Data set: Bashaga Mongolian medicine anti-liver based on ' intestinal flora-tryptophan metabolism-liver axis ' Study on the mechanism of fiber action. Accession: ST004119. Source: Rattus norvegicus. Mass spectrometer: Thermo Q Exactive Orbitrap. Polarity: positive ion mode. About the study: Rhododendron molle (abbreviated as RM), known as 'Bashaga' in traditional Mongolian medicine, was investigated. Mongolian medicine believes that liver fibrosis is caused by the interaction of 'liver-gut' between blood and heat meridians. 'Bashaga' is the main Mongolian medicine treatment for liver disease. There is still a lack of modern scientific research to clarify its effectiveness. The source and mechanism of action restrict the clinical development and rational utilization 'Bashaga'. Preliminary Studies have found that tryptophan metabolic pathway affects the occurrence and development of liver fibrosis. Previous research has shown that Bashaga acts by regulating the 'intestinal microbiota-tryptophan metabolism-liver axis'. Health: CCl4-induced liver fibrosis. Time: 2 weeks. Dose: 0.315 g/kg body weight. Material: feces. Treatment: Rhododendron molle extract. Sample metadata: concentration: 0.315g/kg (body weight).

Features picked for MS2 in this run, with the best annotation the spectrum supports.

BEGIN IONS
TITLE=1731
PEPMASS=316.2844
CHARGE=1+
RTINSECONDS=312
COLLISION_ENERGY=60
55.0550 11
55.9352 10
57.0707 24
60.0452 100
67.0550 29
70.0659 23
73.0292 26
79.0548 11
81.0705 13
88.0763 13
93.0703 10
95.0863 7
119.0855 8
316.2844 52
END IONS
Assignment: Ion formula C18H38NO3+; adduct and structure open.
Assigned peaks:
- 55.0550 C4H7+
- 57.0707 C4H9+
- 60.0452 C2H6NO+
- 67.0550 C5H7+
- 70.0659 C4H8N+
- 73.0292 C3H5O2+
- 79.0548 C6H7+
- 81.0705 C6H9+
- 88.0763 C4H10NO+
- 93.0703 C7H9+
- 95.0863 C7H11+
- 119.0855 C9H11+
- 316.2844 precursor

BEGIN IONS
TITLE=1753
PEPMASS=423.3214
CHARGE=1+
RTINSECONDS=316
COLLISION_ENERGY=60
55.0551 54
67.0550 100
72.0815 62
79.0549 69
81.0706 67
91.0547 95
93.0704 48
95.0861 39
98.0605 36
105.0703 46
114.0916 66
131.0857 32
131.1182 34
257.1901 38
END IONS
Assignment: Best ion formula, uncertain: C24H43N2O4+.
Assigned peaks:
- 55.0551 C4H7+
- 67.0550 C5H7+
- 72.0815 C4H10N+
- 79.0549 C6H7+
- 81.0706 C6H9+
- 91.0547 C7H7+
- 93.0704 C7H9+
- 95.0861 C7H11+
- 98.0605 C5H8NO+
- 105.0703 C8H9+
- 114.0916 C6H12NO+
- 131.0857 C10H11+
- 131.1182 C6H15N2O+

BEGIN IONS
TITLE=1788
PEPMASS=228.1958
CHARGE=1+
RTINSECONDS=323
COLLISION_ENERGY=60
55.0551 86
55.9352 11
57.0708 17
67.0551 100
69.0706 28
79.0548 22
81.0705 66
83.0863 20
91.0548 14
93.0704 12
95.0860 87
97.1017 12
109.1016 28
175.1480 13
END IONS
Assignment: Ion formula C13H26NO2+; adduct and structure open.
Assigned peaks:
- 55.0551 C4H7+
- 57.0708 C4H9+
- 67.0551 C5H7+
- 69.0706 C5H9+
- 79.0548 C6H7+
- 81.0705 C6H9+
- 83.0863 C6H11+
- 91.0548 C7H7+
- 93.0704 C7H9+
- 95.0860 C7H11+
- 97.1017 C7H13+
- 109.1016 C8H13+
- 175.1480 C13H19+ (2 H2O + NH3 lost)

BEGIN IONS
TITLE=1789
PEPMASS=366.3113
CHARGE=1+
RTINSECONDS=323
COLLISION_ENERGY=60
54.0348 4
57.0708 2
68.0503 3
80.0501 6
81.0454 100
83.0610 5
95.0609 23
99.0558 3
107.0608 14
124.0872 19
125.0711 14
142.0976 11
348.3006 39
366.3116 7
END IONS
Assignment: Ion C21H40N3O2+, likely [M+H]+ of C21H39N3O2; structure open. Class: Fatty Acyls.
Chance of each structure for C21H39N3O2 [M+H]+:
- 0.17 CCCCCCCCCCCCCCC(=O)NC(CO)Cc1cnc[nH]1 (in silico)
- 0.83 other
Assigned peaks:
- 80.0501 C5H6N+
- 81.0454 C4H5N2+
- 83.0610 C4H7N2+
- 95.0609 C5H7N2+
- 107.0608 C6H7N2+
- 124.0872 C6H10N3+
- 125.0711 C6H9N2O+
- 142.0976 C6H12N3O+
- 366.3116 precursor

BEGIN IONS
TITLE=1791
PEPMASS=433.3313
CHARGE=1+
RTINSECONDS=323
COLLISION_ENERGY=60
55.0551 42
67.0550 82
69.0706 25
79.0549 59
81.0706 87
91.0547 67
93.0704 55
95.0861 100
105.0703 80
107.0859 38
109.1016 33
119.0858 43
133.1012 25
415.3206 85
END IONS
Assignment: Ion formula C27H45O4+; adduct and structure open.
Chance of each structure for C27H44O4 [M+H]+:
- 0.40 Calcitetrol, C=C1C(=CC=C2CCCC3(C)C2CCC3C(C)CCC(O)C(C)(C)O)CC(O)CC1O
- 0.60 other
Assigned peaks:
- 55.0551 C4H7+
- 67.0550 C5H7+
- 69.0706 C5H9+
- 79.0549 C6H7+
- 81.0706 C6H9+
- 91.0547 C7H7+
- 93.0704 C7H9+
- 95.0861 C7H11+
- 105.0703 C8H9+
- 107.0859 C8H11+
- 109.1016 C8H13+
- 119.0858 C9H11+
- 133.1012 C10H13+

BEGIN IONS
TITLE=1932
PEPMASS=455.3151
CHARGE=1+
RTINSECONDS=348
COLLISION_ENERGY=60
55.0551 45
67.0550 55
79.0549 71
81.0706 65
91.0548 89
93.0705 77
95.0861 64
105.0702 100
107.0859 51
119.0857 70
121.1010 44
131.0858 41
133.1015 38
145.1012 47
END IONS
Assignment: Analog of Bufalin (CC12CCC(O)CC1CCC1C2CCC2(C)C(c3ccc(=O)oc3)CCC12O); mass difference +68.0626, +C5H8. Likely C29H42O4, observed as [M+H]+. The scaffold is a hypothesis.
Assigned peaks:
- 55.0551 C4H7+
- 67.0550 C5H7+
- 79.0549 C6H7+
- 81.0706 C6H9+
- 91.0548 C7H7+
- 93.0705 C7H9+
- 95.0861 C7H11+
- 105.0702 C8H9+
- 107.0859 C8H11+
- 119.0857 C9H11+
- 121.1010 C9H13+
- 131.0858 C10H11+
- 133.1015 C10H13+
- 145.1012 C11H13+

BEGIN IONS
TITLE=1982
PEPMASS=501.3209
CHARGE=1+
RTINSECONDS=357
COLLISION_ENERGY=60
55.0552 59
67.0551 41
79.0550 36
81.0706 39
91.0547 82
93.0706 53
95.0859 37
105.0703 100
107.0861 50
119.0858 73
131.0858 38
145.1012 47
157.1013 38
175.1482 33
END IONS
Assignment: Ion formula C30H45O6+; adduct and structure open.
Assigned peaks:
- 55.0552 C4H7+
- 67.0551 C5H7+
- 79.0550 C6H7+
- 81.0706 C6H9+
- 91.0547 C7H7+
- 93.0706 C7H9+
- 95.0859 C7H11+
- 105.0703 C8H9+
- 107.0861 C8H11+
- 119.0858 C9H11+
- 131.0858 C10H11+
- 145.1012 C11H13+
- 157.1013 C12H13+
- 175.1482 C13H19+

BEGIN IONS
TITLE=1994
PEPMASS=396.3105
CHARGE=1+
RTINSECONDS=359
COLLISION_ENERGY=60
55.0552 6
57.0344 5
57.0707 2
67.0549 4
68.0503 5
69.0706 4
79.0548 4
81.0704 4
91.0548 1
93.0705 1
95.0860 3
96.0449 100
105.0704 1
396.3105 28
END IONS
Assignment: Ion formula C23H42NO4+; adduct and structure open.
Assigned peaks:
- 55.0552 C4H7+
- 57.0344 C3H5O+
- 68.0503 C4H6N+
- 96.0449 C5H6NO+
- 396.3105 precursor

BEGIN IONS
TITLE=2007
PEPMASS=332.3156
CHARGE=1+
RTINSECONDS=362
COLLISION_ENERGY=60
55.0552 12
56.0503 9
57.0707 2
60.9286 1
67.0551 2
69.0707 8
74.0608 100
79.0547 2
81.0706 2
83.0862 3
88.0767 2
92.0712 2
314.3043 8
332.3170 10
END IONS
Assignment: Ion C19H42NO3+, likely [M+H]+ of C19H41NO3; structure open.
Assigned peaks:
- 55.0552 C4H7+
- 56.0503 C3H6N+
- 69.0707 C5H9+
- 74.0608 C3H8NO+
- 332.3170 precursor

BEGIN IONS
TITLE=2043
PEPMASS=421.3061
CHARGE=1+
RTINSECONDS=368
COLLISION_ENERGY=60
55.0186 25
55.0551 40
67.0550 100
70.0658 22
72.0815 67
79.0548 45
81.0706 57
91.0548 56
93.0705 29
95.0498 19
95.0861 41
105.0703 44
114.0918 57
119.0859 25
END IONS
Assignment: Ion C24H41N2O4+, likely [M+H]+ of C24H40N2O4; structure open.
Assigned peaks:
- 55.0186 C3H3O+
- 55.0551 C4H7+
- 67.0550 C5H7+
- 70.0658 C4H8N+
- 72.0815 C4H10N+
- 79.0548 C6H7+
- 81.0706 C6H9+
- 91.0548 C7H7+
- 93.0705 C7H9+
- 95.0498 C6H7O+
- 95.0861 C7H11+
- 105.0703 C8H9+
- 114.0918 C6H12NO+
- 119.0859 C9H11+

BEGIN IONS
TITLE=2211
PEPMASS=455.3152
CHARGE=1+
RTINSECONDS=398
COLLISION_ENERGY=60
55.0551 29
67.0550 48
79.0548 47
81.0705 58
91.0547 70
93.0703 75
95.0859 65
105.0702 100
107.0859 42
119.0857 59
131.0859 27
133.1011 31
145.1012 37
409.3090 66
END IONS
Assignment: Level 3: related to the [M+H]+ ion of Bufalin, CC12CCC(O)CC1CCC1C2CCC2(C)C(c3ccc(=O)oc3)CCC12O, with +C5H8 (+68.0626 Da). That gives C29H42O4 ([M+H]+). The scaffold is a hypothesis.
Assigned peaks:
- 55.0551 C4H7+
- 67.0550 C5H7+
- 79.0548 C6H7+
- 81.0705 C6H9+
- 91.0547 C7H7+
- 93.0703 C7H9+
- 95.0859 C7H11+
- 105.0702 C8H9+
- 107.0859 C8H11+
- 119.0857 C9H11+
- 131.0859 C10H11+
- 133.1011 C10H13+
- 145.1012 C11H13+

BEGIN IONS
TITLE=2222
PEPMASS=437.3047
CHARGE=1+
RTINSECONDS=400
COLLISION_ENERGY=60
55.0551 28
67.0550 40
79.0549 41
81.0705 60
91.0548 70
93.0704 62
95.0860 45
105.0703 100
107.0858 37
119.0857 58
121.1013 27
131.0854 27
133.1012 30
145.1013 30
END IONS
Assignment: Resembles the [M+H-H2O]+ spectrum of enoxolone (CC1(C(=O)O)CCC2(C)CCC3(C)C(=CC(=O)C4C5(C)CCC(O)C(C)(C)C5CCC43C)C2C1, m/z 453.3363); the precursor differs by -CH4. Ion formula C29H41O3+. The link is tentative.
Assigned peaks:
- 55.0551 C4H7+
- 67.0550 C5H7+
- 79.0549 C6H7+
- 81.0705 C6H9+
- 91.0548 C7H7+
- 93.0704 C7H9+
- 95.0860 C7H11+
- 105.0703 C8H9+
- 107.0858 C8H11+
- 119.0857 C9H11+
- 121.1013 C9H13+
- 131.0854 C10H11+
- 133.1012 C10H13+
- 145.1013 C11H13+

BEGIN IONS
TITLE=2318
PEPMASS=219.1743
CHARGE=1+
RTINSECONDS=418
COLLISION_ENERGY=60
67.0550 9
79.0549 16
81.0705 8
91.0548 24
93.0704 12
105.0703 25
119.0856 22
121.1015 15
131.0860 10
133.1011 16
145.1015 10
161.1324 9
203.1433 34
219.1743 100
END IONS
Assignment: Ion formula C15H23O+; adduct and structure open.
Assigned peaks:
- 67.0550 C5H7+
- 79.0549 C6H7+
- 81.0705 C6H9+
- 91.0548 C7H7+
- 93.0704 C7H9+
- 105.0703 C8H9+
- 119.0856 C9H11+
- 121.1015 C9H13+ (C6H10O lost)
- 131.0860 C10H11+ (C5H12O lost)
- 133.1011 C10H13+ (C5H10O lost)
- 145.1015 C11H13+ (C4H10O lost)
- 161.1324 C12H17+ (C3H6O lost)
- 203.1433 C14H19O+ (CH4 lost)
- 219.1743 precursor

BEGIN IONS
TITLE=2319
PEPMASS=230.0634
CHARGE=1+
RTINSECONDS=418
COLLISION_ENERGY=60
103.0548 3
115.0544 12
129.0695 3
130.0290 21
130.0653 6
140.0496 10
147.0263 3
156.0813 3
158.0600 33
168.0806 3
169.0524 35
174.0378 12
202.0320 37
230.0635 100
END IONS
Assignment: Ion formula C13H12NOS+; adduct and structure open.
Assigned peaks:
- 103.0548 C8H7+
- 115.0544 C9H7+
- 129.0695 C10H9+
- 130.0653 C9H8N+ (C4H4OS lost)
- 140.0496 C10H6N+ (C3H6OS lost)
- 147.0263 C9H7S+ (C4H5NO lost)
- 156.0813 C11H10N+ (C2H2OS lost)
- 158.0600 C10H8NO+ (C3H4S lost)
- 168.0806 C12H10N+ (CH2OS lost)
- 169.0524 C11H7NO+•
- 174.0378 C10H8NS+ (C3H4O lost)
- 202.0320 C11H8NOS+ (C2H4 lost)
- 230.0635 precursor

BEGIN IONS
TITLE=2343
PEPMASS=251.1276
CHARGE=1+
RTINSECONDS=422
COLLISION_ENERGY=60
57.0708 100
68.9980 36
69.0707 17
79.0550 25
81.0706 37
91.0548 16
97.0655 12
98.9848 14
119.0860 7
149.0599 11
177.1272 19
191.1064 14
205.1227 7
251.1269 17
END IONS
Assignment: Ion C14H19O4+, likely [M+H]+ of C14H18O4; structure open.
Chance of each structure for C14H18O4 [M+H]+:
- 0.05 3,6-ditert-butylfuro[3,2-b]furan-2,5-dione, CC(C)(C)C1=C2OC(=O)C(C(C)(C)C)=C2OC1=O
- 0.05 1,4-ditert-butylfuro[3,4-c]furan-3,6-dione, CC(C)(C)C1=C2C(=O)OC(C(C)(C)C)=C2C(=O)O1
- 0.05 C=CC1(C)COC(=O)C12OC(C(C)CC)=CC2=O
- 0.85 other
Assigned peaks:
- 57.0708 C4H9+
- 68.9980 C3HO2+
- 69.0707 C5H9+
- 79.0550 C6H7+
- 81.0706 C6H9+
- 91.0548 C7H7+
- 97.0655 C6H9O+
- 119.0860 C9H11+
- 149.0599 C9H9O2+
- 177.1272 C12H17O+ (C2H2O3 lost)
- 205.1227 C13H17O2+ (CH2O2 lost)
- 251.1269 precursor

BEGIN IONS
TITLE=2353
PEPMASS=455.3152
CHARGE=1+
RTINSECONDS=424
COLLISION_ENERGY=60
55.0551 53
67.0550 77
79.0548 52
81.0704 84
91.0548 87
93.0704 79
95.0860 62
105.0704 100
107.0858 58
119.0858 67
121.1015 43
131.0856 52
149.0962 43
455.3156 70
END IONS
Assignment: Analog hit: Enoxolone | CC1(C(=O)O)CCC2(C)CCC3(C)C(=C2C1)CC(=O)C1C2(C)CCC(O)C(C)(C)C2CCC13C | [M+H]+ | delta -16.0313 | -CH4. Formula C29H42O4, [M+H]+. Treat the relationship as a lead only.
Assigned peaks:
- 55.0551 C4H7+
- 67.0550 C5H7+
- 79.0548 C6H7+
- 81.0704 C6H9+
- 91.0548 C7H7+
- 93.0704 C7H9+
- 95.0860 C7H11+
- 105.0704 C8H9+
- 107.0858 C8H11+
- 119.0858 C9H11+
- 121.1015 C9H13+
- 131.0856 C10H11+
- 149.0962 C10H13O+
- 455.3156 precursor

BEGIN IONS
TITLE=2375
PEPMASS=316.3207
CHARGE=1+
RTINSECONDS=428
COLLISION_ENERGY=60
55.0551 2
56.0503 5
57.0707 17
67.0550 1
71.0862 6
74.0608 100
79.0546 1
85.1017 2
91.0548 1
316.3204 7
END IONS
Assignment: Ion formula C19H42NO2+; adduct and structure open.
Assigned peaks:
- 56.0503 C3H6N+
- 57.0707 C4H9+
- 71.0862 C5H11+
- 74.0608 C3H8NO+
- 316.3204 precursor

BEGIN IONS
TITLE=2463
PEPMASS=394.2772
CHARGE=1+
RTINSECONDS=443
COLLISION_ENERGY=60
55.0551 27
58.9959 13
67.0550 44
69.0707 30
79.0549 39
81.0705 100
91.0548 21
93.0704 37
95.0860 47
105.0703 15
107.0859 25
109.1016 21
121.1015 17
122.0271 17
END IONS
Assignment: Ion C23H40NO2S+, likely [M+H]+ of C23H39NO2S; structure open. Class: Prenol lipids.
Chance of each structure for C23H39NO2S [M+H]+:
- 0.18 S-geranylgeranyl-cysteine, CC(C)=CCCC(C)=CCCC(C)=CCCC(C)=CCSCC(N)C(=O)O
- 0.10 CC(C)=CCCC(C)=CCCC(C)=CCCC(C)=CCNC(CS)C(=O)O
- 0.04 CC(C)=CCCC(C)=CCC(C=C(C)CCC=C(C)C)OC(=O)C(N)CS
- 0.68 other
Assigned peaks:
- 55.0551 C4H7+
- 58.9959 C2H3S+
- 67.0550 C5H7+
- 69.0707 C5H9+
- 79.0549 C6H7+
- 81.0705 C6H9+
- 91.0548 C7H7+
- 93.0704 C7H9+
- 95.0860 C7H11+
- 105.0703 C8H9+
- 107.0859 C8H11+
- 109.1016 C8H13+
- 121.1015 C9H13+
- 122.0271 C3H8NO2S+

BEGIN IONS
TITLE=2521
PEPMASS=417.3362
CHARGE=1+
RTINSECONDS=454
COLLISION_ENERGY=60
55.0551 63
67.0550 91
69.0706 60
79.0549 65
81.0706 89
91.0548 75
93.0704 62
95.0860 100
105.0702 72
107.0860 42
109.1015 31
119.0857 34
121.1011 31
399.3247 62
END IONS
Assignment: Ion formula C27H45O3+; adduct and structure open. Class: Steroids and steroid derivatives.
Assigned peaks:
- 55.0551 C4H7+
- 67.0550 C5H7+
- 69.0706 C5H9+
- 79.0549 C6H7+
- 81.0706 C6H9+
- 91.0548 C7H7+
- 93.0704 C7H9+
- 95.0860 C7H11+
- 105.0702 C8H9+
- 107.0860 C8H11+
- 109.1015 C8H13+
- 119.0857 C9H11+
- 121.1011 C9H13+

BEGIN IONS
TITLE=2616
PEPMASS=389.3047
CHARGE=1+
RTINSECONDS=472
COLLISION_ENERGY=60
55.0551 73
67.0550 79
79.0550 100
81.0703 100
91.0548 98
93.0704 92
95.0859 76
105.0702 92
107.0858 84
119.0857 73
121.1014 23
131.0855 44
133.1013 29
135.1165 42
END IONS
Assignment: Ion formula C25H41O3+; adduct and structure open.
Assigned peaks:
- 55.0551 C4H7+
- 67.0550 C5H7+
- 79.0550 C6H7+
- 81.0703 C6H9+
- 91.0548 C7H7+
- 93.0704 C7H9+
- 95.0859 C7H11+
- 105.0702 C8H9+
- 107.0858 C8H11+
- 119.0857 C9H11+
- 121.1014 C9H13+
- 131.0855 C10H11+
- 133.1013 C10H13+
- 135.1165 C10H15+

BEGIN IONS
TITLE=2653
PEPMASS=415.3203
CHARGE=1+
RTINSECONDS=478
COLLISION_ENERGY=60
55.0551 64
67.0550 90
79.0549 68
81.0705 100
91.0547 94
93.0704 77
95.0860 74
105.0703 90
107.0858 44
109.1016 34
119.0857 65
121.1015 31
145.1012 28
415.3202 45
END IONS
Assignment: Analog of Zizyberanalic acid (C=C(C)C1CCC2(C(=O)O)CCC3(C)C(CCC4C5(C)C(C=O)C(O)C(C)(C)C5CCC43C)C12); mass difference -56.0262, -C3H4O. That gives C27H42O3 ([M+H]+). The link is tentative.
Assigned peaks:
- 55.0551 C4H7+
- 67.0550 C5H7+
- 79.0549 C6H7+
- 81.0705 C6H9+
- 91.0547 C7H7+
- 93.0704 C7H9+
- 95.0860 C7H11+
- 105.0703 C8H9+
- 107.0858 C8H11+
- 109.1016 C8H13+
- 119.0857 C9H11+
- 121.1015 C9H13+
- 145.1012 C11H13+
- 415.3202 precursor

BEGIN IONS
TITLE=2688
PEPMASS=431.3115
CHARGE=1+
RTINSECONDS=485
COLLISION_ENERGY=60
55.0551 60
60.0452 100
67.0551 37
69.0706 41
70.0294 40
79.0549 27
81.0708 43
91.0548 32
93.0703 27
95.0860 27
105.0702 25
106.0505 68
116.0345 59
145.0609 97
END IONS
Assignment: Ion C22H43N2O6+, likely [M+H]+ of C22H42N2O6; structure open. Class: Carboxylic acids and derivatives.
Chance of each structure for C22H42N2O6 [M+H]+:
- 0.10 N-3-hydroxy-13-methyl-hexadecanoyl glycyl-serine, CC(C)CCCCCCCCCCCC(O)CC(=O)NCC(=O)NC(CO)C(=O)O
- 0.90 other
Assigned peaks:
- 55.0551 C4H7+
- 60.0452 C2H6NO+
- 67.0551 C5H7+
- 69.0706 C5H9+
- 70.0294 C3H4NO+
- 79.0549 C6H7+
- 81.0708 C6H9+
- 91.0548 C7H7+
- 93.0703 C7H9+
- 95.0860 C7H11+
- 105.0702 C8H9+
- 106.0505 C3H8NO3+
- 116.0345 C4H6NO3+
- 145.0609 C5H9N2O3+

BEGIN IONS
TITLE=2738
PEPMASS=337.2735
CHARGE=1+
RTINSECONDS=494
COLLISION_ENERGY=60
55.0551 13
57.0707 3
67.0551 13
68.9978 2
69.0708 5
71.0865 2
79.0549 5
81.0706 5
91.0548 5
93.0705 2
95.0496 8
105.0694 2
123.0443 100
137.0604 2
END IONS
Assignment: Ion C21H37O3+, likely [M+H]+ of C21H36O3; structure open.
Assigned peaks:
- 55.0551 C4H7+
- 67.0551 C5H7+
- 69.0708 C5H9+
- 79.0549 C6H7+
- 81.0706 C6H9+
- 91.0548 C7H7+
- 95.0496 C6H7O+
- 123.0443 C7H7O2+

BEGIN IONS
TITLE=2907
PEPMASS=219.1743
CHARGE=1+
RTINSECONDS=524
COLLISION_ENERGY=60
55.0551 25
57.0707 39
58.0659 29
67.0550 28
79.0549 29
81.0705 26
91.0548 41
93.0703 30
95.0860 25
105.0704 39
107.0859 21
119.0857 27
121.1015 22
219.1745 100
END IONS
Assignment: Ion formula C15H23O+; adduct and structure open.
Chance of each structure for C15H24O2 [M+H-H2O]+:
- 0.30 3,5-Di-tert-butyl-4-hydroxybenzyl alcohol, CC(C)(C)c1cc(CO)cc(C(C)(C)C)c1O
- 0.70 other
Assigned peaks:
- 55.0551 C4H7+
- 57.0707 C4H9+
- 67.0550 C5H7+
- 79.0549 C6H7+
- 81.0705 C6H9+
- 91.0548 C7H7+
- 93.0703 C7H9+
- 95.0860 C7H11+
- 105.0704 C8H9+
- 107.0859 C8H11+
- 119.0857 C9H11+
- 121.1015 C9H13+ (C6H10O lost)
- 219.1745 precursor

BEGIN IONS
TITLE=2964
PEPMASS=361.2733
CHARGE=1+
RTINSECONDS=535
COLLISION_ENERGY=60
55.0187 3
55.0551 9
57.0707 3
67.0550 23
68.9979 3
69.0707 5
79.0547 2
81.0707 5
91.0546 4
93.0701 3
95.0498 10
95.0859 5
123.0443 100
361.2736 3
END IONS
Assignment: Ion formula C23H37O3+; adduct and structure open.
Assigned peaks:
- 55.0551 C4H7+
- 67.0550 C5H7+
- 69.0707 C5H9+
- 81.0707 C6H9+
- 91.0546 C7H7+
- 95.0498 C6H7O+
- 95.0859 C7H11+
- 123.0443 C7H7O2+
- 361.2736 precursor

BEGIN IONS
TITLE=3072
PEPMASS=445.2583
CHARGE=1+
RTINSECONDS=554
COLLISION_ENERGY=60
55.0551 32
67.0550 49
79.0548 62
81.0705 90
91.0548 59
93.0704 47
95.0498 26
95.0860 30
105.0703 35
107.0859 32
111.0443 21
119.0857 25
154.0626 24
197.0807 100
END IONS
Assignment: Ion formula C26H37O6+; adduct and structure open.
Assigned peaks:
- 55.0551 C4H7+
- 67.0550 C5H7+
- 79.0548 C6H7+
- 81.0705 C6H9+
- 91.0548 C7H7+
- 93.0704 C7H9+
- 95.0498 C6H7O+
- 95.0860 C7H11+
- 105.0703 C8H9+
- 107.0859 C8H11+
- 111.0443 C6H7O2+
- 119.0857 C9H11+
- 154.0626 C8H10O3+•
- 197.0807 C10H13O4+

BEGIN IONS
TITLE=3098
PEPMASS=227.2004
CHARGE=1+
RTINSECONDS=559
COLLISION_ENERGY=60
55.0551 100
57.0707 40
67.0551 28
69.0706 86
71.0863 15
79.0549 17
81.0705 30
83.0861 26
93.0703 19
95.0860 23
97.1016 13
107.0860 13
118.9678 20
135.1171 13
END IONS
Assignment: Ion formula C14H27O2+; adduct and structure open.
Assigned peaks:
- 55.0551 C4H7+
- 57.0707 C4H9+
- 67.0551 C5H7+
- 69.0706 C5H9+
- 71.0863 C5H11+
- 79.0549 C6H7+
- 81.0705 C6H9+
- 83.0861 C6H11+
- 93.0703 C7H9+
- 95.0860 C7H11+
- 97.1016 C7H13+
- 107.0860 C8H11+

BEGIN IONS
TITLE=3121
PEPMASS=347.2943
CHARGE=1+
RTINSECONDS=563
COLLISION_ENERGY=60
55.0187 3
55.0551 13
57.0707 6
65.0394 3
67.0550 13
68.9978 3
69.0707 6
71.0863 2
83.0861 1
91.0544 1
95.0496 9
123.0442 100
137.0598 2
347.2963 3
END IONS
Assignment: Ion formula C23H39O2+; adduct and structure open.
Chance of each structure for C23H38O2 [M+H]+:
- 0.28 2-heptadecylcyclohexa-2,5-diene-1,4-dione, CCCCCCCCCCCCCCCCCC1=CC(=O)C=CC1=O
- 0.09 4-[(Z)-heptadec-10-enyl]benzene-1,2-diol, CCCCCCC=CCCCCCCCCCc1ccc(O)c(O)c1
- 0.03 heptadecenylresorcinol, CCCCCCCCCCCCCCCC=Cc1c(O)cccc1O
- 0.60 other
Assigned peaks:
- 55.0551 C4H7+
- 57.0707 C4H9+
- 67.0550 C5H7+
- 69.0707 C5H9+
- 95.0496 C6H7O+
- 123.0442 C7H7O2+
- 347.2963 precursor

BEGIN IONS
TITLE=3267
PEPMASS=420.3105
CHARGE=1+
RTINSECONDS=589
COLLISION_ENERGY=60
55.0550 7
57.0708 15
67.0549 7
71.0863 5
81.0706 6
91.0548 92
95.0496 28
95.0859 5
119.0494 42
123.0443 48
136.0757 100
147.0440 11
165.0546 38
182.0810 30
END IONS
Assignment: [M+H]+ of Tyr-C16:0 (C25H41NO4); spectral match. CCCCCCCCCCCCCCCC(=O)NC(Cc1ccc(O)cc1)C(=O)O Branching and double-bond position are not determined by this spectrum. Compound class: Carboxylic acids and derivatives.
Assigned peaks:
- 55.0550 C4H7+
- 57.0708 C4H9+
- 67.0549 C5H7+
- 71.0863 C5H11+
- 81.0706 C6H9+
- 91.0548 C7H7+
- 95.0496 C6H7O+
- 95.0859 C7H11+
- 119.0494 C8H7O+
- 123.0443 C7H7O2+
- 136.0757 C8H10NO+
- 147.0440 C9H7O2+
- 165.0546 C9H9O3+
- 182.0810 C9H12NO3+

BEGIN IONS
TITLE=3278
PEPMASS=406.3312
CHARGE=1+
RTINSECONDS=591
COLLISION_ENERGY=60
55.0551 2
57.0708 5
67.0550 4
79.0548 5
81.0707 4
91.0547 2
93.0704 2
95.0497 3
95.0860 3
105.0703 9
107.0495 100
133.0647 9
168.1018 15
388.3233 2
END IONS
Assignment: Ion C25H44NO3+, likely [M+H]+ of C25H43NO3; structure open. Class: Benzene and substituted derivatives.
Chance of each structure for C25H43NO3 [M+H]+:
- 0.17 CCCCCCCCCCCCCCCC(=O)NC(CO)Cc1ccc(O)cc1 (in silico)
- 0.83 other
Assigned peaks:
- 57.0708 C4H9+
- 79.0548 C6H7+
- 105.0703 C8H9+
- 107.0495 C7H7O+
- 133.0647 C9H9O+
- 168.1018 C9H14NO2+
